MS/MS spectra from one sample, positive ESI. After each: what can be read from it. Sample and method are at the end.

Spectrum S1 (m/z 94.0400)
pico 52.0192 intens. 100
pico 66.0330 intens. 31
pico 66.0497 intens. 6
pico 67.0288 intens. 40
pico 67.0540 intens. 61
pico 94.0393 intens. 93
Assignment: C4H4N3+; most likely C4H3N3 as [M+H]+. No structure assigned.
Annotated peaks: m/z 52.0192 C3H2N+; m/z 67.0288 C3H3N2+; m/z 94.0393 C4H4N3+ (precursor)

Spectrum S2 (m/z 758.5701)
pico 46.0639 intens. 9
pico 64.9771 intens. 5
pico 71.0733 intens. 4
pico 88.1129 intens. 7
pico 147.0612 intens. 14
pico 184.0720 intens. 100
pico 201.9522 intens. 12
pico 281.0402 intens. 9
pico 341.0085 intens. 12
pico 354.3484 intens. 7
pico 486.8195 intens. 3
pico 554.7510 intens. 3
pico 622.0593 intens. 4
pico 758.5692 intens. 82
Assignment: PC 34:2, C42H80NO8P, [M+H]+; phosphatidylcholine by its class-specific fragments.
Annotated peaks: m/z 46.0639 C2H8N+; m/z 88.1129 C5H14N+; m/z 184.0720 C5H15NO4P+; m/z 758.5692 C42H81NO8P+ (precursor)

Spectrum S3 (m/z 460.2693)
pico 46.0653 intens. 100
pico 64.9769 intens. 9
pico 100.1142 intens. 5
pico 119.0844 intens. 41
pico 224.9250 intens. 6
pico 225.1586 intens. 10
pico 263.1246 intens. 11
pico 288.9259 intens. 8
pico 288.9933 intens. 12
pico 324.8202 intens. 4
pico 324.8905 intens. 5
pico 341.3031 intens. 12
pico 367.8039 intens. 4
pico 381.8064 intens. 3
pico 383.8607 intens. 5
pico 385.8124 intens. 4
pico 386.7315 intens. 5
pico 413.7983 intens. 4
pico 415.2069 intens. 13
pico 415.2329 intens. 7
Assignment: Not annotated.

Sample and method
Organism: Homo sapiens
Mass spectrometer: 6545 Q-TOF LC/MS
Data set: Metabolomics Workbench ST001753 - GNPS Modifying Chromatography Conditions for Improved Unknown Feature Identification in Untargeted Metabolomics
